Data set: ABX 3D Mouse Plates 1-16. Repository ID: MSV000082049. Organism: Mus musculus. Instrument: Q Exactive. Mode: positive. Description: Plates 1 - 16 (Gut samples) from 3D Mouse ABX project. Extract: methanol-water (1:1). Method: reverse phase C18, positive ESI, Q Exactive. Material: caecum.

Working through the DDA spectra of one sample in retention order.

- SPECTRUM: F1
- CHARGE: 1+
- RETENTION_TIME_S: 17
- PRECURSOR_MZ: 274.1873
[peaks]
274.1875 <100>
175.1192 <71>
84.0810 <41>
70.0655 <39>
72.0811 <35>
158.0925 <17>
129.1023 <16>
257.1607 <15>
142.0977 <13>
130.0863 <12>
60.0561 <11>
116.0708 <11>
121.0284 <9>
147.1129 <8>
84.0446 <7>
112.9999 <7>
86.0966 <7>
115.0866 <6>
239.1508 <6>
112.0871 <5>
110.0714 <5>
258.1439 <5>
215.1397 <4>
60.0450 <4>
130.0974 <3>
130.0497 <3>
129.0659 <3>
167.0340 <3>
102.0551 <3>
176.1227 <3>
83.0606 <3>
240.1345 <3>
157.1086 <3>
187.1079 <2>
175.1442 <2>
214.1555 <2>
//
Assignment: Formula C11H23N5O3, ion [M+H]+. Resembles Valylarginine (CC(C)C(N)C(=O)NC(CCCN=C(N)N)C(=O)O) but not peak for peak; possibly an isomer.
Annotated peaks: 70.0655 C4H8N+; 72.0811 C4H10N+; 84.0810 C5H10N+; 86.0966 C5H12N+; 110.0714 C5H8N3+; 112.0871 C5H10N3+; 115.0866 C5H11N2O+; 116.0708 C5H10NO2+; 129.1023 C6H13N2O+; 130.0974 C5H12N3O+; 142.0977 C6H12N3O+; 157.1086 C6H13N4O+; 158.0925 C6H12N3O2+; 175.1192 C6H15N4O2+ (loss of C5H9NO); 214.1555 C10H20N3O2+ (loss of CH4N2O); 215.1397 C10H19N2O3+ (loss of CH5N3); 239.1508 C11H19N4O2+ (loss of H2O + NH3); 257.1607 C11H21N4O3+ (loss of NH3); 274.1875 C11H24N5O3+ (precursor)

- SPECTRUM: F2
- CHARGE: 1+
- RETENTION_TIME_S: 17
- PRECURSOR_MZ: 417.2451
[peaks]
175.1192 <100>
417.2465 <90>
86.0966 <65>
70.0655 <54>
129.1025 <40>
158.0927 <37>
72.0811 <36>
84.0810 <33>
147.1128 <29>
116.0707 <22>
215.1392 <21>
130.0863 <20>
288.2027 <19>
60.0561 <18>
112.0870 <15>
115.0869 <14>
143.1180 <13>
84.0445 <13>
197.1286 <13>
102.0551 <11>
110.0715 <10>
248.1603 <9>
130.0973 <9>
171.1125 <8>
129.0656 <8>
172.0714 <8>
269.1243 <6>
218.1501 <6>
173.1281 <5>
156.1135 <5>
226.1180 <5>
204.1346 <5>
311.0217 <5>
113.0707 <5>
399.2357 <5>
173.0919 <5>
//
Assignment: No annotation.

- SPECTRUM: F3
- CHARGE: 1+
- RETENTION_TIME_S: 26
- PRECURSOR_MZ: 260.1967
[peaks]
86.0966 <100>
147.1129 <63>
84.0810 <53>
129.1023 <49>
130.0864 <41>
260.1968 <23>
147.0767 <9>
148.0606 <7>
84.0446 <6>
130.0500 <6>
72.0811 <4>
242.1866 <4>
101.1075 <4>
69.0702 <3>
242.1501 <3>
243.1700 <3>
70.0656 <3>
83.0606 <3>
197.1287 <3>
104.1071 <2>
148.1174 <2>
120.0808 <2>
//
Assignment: [M+H]+, C12H25N3O3, CCC(C)C(N)C(=O)NC(CCCCN)C(=O)O, isoleucyl-lysine [level 2] A positional isomer or stereoisomer could give the same spectrum.
Annotated peaks: 69.0702 C5H9+; 70.0656 C4H8N+; 72.0811 C4H10N+; 83.0606 C4H7N2+; 84.0446 C4H6NO+; 84.0810 C5H10N+; 86.0966 C5H12N+; 101.1075 C5H13N2+; 120.0808 C8H10N+; 129.1023 C6H13N2O+; 130.0500 C5H8NO3+; 130.0864 C6H12NO2+; 147.0767 C5H11N2O3+; 147.1129 C6H15N2O2+; 197.1287 C10H17N2O2+ (loss of C2H9NO); 242.1866 C12H24N3O2+ (loss of H2O); 243.1700 C12H23N2O3+ (loss of NH3); 260.1968 C12H26N3O3+ (precursor)

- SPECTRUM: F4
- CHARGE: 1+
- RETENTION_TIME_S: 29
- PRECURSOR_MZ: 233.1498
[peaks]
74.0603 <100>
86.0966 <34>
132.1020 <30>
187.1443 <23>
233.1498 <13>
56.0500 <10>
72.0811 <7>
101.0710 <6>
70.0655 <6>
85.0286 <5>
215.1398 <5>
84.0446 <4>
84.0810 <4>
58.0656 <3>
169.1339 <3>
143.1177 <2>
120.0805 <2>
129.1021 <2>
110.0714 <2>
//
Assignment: [M+H]+ of Threonylleucine (C10H20N2O4); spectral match. C(C(C)C)C(NC(=O)C(N)C(C)O)C(=O)O Could also be Thr-Ile (CCC(C)C(NC(=O)C(N)C(C)O)C(=O)O).
Annotated peaks: 56.0500 C3H6N+; 58.0656 C3H8N+; 70.0655 C4H8N+; 72.0811 C4H10N+; 74.0603 C3H8NO+; 84.0446 C4H6NO+; 84.0810 C5H10N+; 85.0286 C4H5O2+; 86.0966 C5H12N+; 101.0710 C4H9N2O+; 132.1020 C6H14NO2+; 143.1177 C7H15N2O+ (loss of C3H6O3); 169.1339 C9H17N2O+ (loss of CH2O2 + H2O); 187.1443 C9H19N2O2+ (loss of CH2O2); 215.1398 C10H19N2O3+ (loss of H2O); 233.1498 C10H21N2O4+ (precursor)

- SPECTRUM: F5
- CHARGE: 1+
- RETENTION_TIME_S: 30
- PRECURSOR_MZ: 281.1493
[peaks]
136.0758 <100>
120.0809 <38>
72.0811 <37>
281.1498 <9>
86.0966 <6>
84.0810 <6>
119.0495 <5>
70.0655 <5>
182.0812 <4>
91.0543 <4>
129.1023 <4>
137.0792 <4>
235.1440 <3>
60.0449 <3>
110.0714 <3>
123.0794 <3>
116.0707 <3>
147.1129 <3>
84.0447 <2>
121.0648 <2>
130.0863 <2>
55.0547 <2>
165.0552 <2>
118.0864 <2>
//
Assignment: [M+H]+ of C14H20N2O4. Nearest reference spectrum Tyrosyl-Valine, CC(C)C(NC(=O)C(N)Cc1ccc(O)cc1)C(=O)O; the fit is partial, so an isomer is as likely.
Annotated peaks: 70.0655 C4H8N+; 72.0811 C4H10N+; 86.0966 C5H12N+; 91.0543 C7H7+; 116.0707 C5H10NO2+; 118.0864 C5H12NO2+; 119.0495 C8H7O+; 121.0648 C8H9O+; 136.0758 C8H10NO+; 165.0552 C9H9O3+; 182.0812 C9H12NO3+ (loss of C5H9NO); 235.1440 C13H19N2O2+ (loss of CH2O2); 281.1498 C14H21N2O4+ (precursor)

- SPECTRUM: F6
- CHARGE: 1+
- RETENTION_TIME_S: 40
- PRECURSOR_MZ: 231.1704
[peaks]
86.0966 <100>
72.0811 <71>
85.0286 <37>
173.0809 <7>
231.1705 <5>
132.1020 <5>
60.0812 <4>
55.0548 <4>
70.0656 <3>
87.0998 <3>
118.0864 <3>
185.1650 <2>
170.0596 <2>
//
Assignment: Tentative: Leucylvaline (C11H22N2O3, [M+H]+), CC(C)CC(N)C(=O)NC(C(=O)O)C(C)C, or a close isomer. The isomer ValylIsoleucine (CCC(C)C(NC(=O)C(N)C(C)C)C(=O)O) fits about as well.
Annotated peaks: 55.0548 C4H7+; 70.0656 C4H8N+; 72.0811 C4H10N+; 86.0966 C5H12N+; 118.0864 C5H12NO2+; 132.1020 C6H14NO2+ (loss of C5H9NO); 185.1650 C10H21N2O+ (loss of CH2O2); 231.1705 C11H23N2O3+ (precursor)

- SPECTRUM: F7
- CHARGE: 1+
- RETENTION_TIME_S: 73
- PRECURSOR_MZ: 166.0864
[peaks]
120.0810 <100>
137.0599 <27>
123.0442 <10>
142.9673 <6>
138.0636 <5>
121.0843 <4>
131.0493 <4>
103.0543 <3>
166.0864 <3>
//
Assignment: Level 4: C9H12NO2+.
Annotated peaks: 120.0810 C8H10N+ (loss of CH2O2); 123.0442 C7H7O2+ (loss of C2H5N); 137.0599 C8H9O2+ (loss of CH3N); 166.0864 C9H12NO2+ (precursor)

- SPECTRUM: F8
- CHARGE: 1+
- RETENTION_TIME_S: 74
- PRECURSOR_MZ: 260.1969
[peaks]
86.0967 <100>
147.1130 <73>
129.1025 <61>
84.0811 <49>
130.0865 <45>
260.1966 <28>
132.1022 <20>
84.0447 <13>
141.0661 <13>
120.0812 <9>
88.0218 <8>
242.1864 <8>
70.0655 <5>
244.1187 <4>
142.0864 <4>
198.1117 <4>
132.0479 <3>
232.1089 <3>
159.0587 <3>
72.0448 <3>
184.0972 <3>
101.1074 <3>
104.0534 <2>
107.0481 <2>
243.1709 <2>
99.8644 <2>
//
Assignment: C12H25N3O3, [M+H]+: isoleucyl-lysine or an isomer (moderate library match). CCC(C)C(N)C(=O)NC(CCCCN)C(=O)O.
Annotated peaks: 70.0655 C4H8N+; 84.0447 C4H6NO+; 84.0811 C5H10N+; 86.0967 C5H12N+; 101.1074 C5H13N2+; 120.0812 C8H10N+; 129.1025 C6H13N2O+; 130.0865 C6H12NO2+; 132.1022 C6H14NO2+; 147.1130 C6H15N2O2+; 242.1864 C12H24N3O2+ (loss of H2O); 243.1709 C12H23N2O3+ (loss of NH3); 260.1966 C12H26N3O3+ (precursor)

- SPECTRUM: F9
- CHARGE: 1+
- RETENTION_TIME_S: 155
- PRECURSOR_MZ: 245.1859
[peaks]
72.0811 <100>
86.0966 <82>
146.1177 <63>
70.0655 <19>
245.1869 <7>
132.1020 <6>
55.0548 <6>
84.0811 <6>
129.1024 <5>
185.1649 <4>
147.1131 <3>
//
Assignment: C12H24N2O3, [M+H]+: H-Leu-Ile-OH or an isomer (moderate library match). CCC(C)C(NC(=O)C(N)CC(C)C)C(=O)O.
Annotated peaks: 55.0548 C4H7+; 70.0655 C4H8N+; 72.0811 C4H10N+; 84.0811 C5H10N+; 86.0966 C5H12N+; 129.1024 C6H13N2O+; 132.1020 C6H14NO2+; 146.1177 C7H16NO2+ (loss of C5H9NO); 185.1649 C10H21N2O+ (loss of C2H4O2); 245.1869 C12H25N2O3+ (precursor)

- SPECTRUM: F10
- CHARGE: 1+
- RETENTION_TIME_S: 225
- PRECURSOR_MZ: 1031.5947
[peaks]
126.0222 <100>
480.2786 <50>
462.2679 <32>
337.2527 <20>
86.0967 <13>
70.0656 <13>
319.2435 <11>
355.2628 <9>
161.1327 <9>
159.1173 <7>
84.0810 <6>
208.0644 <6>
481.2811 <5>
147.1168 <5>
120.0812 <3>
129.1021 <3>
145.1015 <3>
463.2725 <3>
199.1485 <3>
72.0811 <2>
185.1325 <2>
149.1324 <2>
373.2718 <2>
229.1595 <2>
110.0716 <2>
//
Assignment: Level 3: C26H45NO7S | [2M+H]+ | taurohyocholic acid or isomer | C1CC(C(C)CCC(=O)NCCS(=O)(=O)O)C2(C)CCC3C(C(O)C(O)C4CC(O)CCC43C)C12.
Annotated peaks: 126.0222 C2H8NO3S+; 159.1173 C12H15+; 319.2435 C24H31+; 355.2628 C24H35O2+; 462.2679 C26H40NO4S+

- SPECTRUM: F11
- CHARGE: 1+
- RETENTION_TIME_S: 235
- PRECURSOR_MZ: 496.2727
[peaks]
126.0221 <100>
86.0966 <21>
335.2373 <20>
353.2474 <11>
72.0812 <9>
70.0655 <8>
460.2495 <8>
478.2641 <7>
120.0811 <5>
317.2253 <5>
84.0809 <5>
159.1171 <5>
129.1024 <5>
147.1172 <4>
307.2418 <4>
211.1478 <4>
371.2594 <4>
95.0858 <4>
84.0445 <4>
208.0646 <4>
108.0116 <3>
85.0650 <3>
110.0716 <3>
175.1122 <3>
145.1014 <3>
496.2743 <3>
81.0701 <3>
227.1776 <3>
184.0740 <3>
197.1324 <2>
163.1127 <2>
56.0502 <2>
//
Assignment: [M+H]+ of C26H41NO6S; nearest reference CC(CCC(=O)NCCS(=O)(=O)O)C1CCC2C3C=CC4CC(=O)CCC4(C)C3CC(O)C12C, or a close isomer.
Annotated peaks: 70.0655 C4H8N+; 81.0701 C6H9+; 85.0650 C5H9O+; 86.0966 C5H12N+; 95.0858 C7H11+; 126.0221 C2H8NO3S+; 145.1014 C11H13+; 147.1172 C11H15+; 159.1171 C12H15+; 175.1122 C12H15O+; 197.1324 C15H17+; 208.0646 C7H14NO4S+; 211.1478 C16H19+; 317.2253 C24H29+; 335.2373 C24H31O+; 353.2474 C24H33O2+; 478.2641 C26H40NO5S+ (loss of H2O); 496.2743 C26H42NO6S+ (precursor)

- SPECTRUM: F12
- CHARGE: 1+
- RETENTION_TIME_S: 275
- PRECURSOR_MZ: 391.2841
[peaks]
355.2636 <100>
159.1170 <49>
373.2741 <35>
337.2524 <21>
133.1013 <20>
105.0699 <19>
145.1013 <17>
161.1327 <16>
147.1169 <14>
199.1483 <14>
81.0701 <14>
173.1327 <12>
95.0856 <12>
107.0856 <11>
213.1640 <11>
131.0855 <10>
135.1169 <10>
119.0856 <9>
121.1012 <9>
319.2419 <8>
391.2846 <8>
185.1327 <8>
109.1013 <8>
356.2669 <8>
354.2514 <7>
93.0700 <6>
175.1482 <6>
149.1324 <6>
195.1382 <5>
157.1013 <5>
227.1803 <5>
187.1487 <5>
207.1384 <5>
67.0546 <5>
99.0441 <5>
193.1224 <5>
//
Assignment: Muricholic acid, C24H40O5, [M+H-H2O]+, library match (level 2). SMILES CC(CCC(=O)O)C1CCC2C3C(O)C(O)C4CC(O)CCC4(C)C3CCC12C.
Annotated peaks: 95.0856 C7H11+; 105.0699 C8H9+; 107.0856 C8H11+; 109.1013 C8H13+; 119.0856 C9H11+; 121.1012 C9H13+; 131.0855 C10H11+; 133.1013 C10H13+; 135.1169 C10H15+; 145.1013 C11H13+; 147.1169 C11H15+; 149.1324 C11H17+; 157.1013 C12H13+; 159.1170 C12H15+; 161.1327 C12H17+; 173.1327 C13H17+; 175.1482 C13H19+; 185.1327 C14H17+; 187.1487 C14H19+; 193.1224 C12H17O2+; 195.1382 C12H19O2+; 199.1483 C15H19+; 207.1384 C13H19O2+; 213.1640 C16H21+; 227.1803 C17H23+; 319.2419 C24H31+ (loss of H8O4); 337.2524 C24H33O+ (loss of 3 H2O); 355.2636 C24H35O2+ (loss of 2 H2O); 373.2741 C24H37O3+ (loss of H2O); 391.2846 C24H39O4+ (precursor)

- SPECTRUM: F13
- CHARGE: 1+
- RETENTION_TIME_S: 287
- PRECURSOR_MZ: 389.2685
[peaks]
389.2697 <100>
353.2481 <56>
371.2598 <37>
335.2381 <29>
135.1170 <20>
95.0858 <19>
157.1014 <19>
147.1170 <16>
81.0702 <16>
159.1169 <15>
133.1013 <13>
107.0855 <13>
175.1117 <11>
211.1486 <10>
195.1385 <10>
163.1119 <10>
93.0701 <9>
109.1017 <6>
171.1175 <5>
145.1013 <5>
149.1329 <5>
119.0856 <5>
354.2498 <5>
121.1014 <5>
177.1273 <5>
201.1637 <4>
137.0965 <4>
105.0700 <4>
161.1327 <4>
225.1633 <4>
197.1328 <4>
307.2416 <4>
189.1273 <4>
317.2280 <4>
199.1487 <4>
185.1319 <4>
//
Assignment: [M+H]+ of C24H36O4; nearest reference CC(CCC(=O)O)C1CCC2C3C(=O)CC4CC(=O)CCC4(C)C3CCC12C, or a close isomer. Ambiguous: CC(CCC(=O)O)C1CCC2C3CC(=O)C4CC(=O)CCC4(C)C3CCC12C fits too.
Annotated peaks: 81.0702 C6H9+; 93.0701 C7H9+; 95.0858 C7H11+; 105.0700 C8H9+; 107.0855 C8H11+; 109.1017 C8H13+; 119.0856 C9H11+; 121.1014 C9H13+; 133.1013 C10H13+; 135.1170 C10H15+; 145.1013 C11H13+; 147.1170 C11H15+; 157.1014 C12H13+; 159.1169 C12H15+; 163.1119 C11H15O+; 171.1175 C13H15+; 175.1117 C12H15O+; 177.1273 C12H17O+; 185.1319 C14H17+; 189.1273 C13H17O+; 197.1328 C15H17+; 199.1487 C15H19+; 211.1486 C16H19+; 225.1633 C17H21+; 317.2280 C24H29+ (loss of H8O4); 335.2381 C24H31O+ (loss of 3 H2O); 353.2481 C24H33O2+ (loss of 2 H2O); 371.2598 C24H35O3+ (loss of H2O); 389.2697 C24H37O4+ (precursor)

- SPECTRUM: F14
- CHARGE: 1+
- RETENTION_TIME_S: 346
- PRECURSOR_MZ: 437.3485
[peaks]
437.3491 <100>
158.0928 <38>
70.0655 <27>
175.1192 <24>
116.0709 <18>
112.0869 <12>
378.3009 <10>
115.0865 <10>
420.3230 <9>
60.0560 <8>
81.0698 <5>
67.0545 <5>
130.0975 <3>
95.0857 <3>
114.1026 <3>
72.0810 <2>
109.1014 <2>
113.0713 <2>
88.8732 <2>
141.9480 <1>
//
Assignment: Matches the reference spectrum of FA 18:2 amide of arginine: C24H44N4O3, ion [M+H]+.
Annotated peaks: 67.0545 C5H7+; 70.0655 C4H8N+; 72.0810 C4H10N+; 81.0698 C6H9+; 95.0857 C7H11+; 109.1014 C8H13+; 112.0869 C5H10N3+; 113.0713 C5H9N2O+; 114.1026 C5H12N3+; 115.0865 C5H11N2O+; 116.0709 C5H10NO2+; 130.0975 C5H12N3O+; 158.0928 C6H12N3O2+; 175.1192 C6H15N4O2+; 378.3009 C23H40NO3+ (loss of CH5N3); 420.3230 C24H42N3O3+ (loss of NH3); 437.3491 C24H45N4O3+ (precursor)

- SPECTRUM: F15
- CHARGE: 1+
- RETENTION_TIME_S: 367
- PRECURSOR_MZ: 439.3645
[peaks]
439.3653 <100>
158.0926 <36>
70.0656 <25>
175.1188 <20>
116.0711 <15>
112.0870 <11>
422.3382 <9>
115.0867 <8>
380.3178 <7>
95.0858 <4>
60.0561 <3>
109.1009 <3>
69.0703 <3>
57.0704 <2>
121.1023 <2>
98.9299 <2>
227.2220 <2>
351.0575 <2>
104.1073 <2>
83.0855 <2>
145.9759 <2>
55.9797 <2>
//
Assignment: Formula C24H43N3O3, ion [M+NH4]+. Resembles His-C18:0 (CCCCCCCCCCCCCCCCCC(=O)NC(Cc1ncc[nH]1)C(=O)O) but not peak for peak; possibly an isomer. Branching and double-bond position are not determined by this spectrum.
Annotated peaks: 57.0704 C4H9+; 69.0703 C5H9+; 70.0656 C4H8N+; 83.0855 C6H11+; 95.0858 C7H11+; 109.1009 C8H13+; 112.0870 C5H10N3+; 115.0867 C5H11N2O+; 116.0711 C5H10NO2+; 121.1023 C9H13+; 158.0926 C6H12N3O2+; 175.1188 C6H15N4O2+; 380.3178 C23H42NO3+ (loss of CH5N3); 422.3382 C24H44N3O3+ (loss of NH3); 439.3653 C24H47N4O3+ (precursor)

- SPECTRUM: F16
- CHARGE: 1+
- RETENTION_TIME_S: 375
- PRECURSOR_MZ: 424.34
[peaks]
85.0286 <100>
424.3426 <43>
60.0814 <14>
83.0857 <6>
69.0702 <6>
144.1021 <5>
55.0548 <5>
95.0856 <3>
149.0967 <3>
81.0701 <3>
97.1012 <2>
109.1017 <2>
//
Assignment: Lipid CAR 18:2 (C25H45NO4, [M+H]+), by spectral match. Double-bond position and branching are not determined.
Annotated peaks: 55.0548 C4H7+; 60.0814 C3H10N+; 69.0702 C5H9+; 81.0701 C6H9+; 83.0857 C6H11+; 85.0286 C4H5O2+; 95.0856 C7H11+; 97.1012 C7H13+; 109.1017 C8H13+; 144.1021 C7H14NO2+; 424.3426 C25H46NO4+ (precursor)

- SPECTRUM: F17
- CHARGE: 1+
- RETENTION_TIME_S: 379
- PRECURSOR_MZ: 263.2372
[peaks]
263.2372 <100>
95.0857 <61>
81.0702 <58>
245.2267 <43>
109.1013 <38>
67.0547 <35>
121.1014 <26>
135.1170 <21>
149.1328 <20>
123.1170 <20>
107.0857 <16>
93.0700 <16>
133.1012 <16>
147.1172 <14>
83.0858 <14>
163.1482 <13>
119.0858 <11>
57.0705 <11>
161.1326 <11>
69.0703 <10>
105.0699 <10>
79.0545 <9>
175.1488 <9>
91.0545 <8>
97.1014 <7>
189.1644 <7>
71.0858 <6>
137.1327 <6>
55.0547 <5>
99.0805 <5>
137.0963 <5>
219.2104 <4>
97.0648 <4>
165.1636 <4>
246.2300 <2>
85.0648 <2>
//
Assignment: [M+H]+, C18H30O, CC(C)(C)c1cc(C(C)(C)C)c(O)c(C(C)(C)C)c1, 2,4,6-Tri-tert-butylphenol [level 2].
Annotated peaks: 55.0547 C4H7+; 57.0705 C4H9+; 67.0547 C5H7+; 69.0703 C5H9+; 79.0545 C6H7+; 81.0702 C6H9+; 83.0858 C6H11+; 91.0545 C7H7+; 93.0700 C7H9+; 95.0857 C7H11+; 105.0699 C8H9+; 107.0857 C8H11+; 109.1013 C8H13+; 119.0858 C9H11+; 121.1014 C9H13+; 123.1170 C9H15+; 133.1012 C10H13+; 135.1170 C10H15+; 147.1172 C11H15+; 149.1328 C11H17+; 161.1326 C12H17+; 163.1482 C12H19+; 175.1488 C13H19+ (loss of C5H12O); 189.1644 C14H21+ (loss of C4H10O); 245.2267 C18H29+ (loss of H2O); 263.2372 C18H31O+ (precursor)

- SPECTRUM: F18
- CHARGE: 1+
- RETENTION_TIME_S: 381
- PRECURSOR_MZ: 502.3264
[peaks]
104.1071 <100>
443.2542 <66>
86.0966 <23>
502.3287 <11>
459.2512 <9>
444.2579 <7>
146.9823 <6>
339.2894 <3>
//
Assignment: LPC O-16:1, C24H50NO6P, [M+Na]+ (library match).
Annotated peaks: 86.0966 C5H12N+; 104.1071 C5H14NO+; 146.9823 C2H5NaO4P+; 443.2542 C21H41NaO6P+ (loss of C3H9N); 502.3287 C24H50NNaO6P+ (precursor)
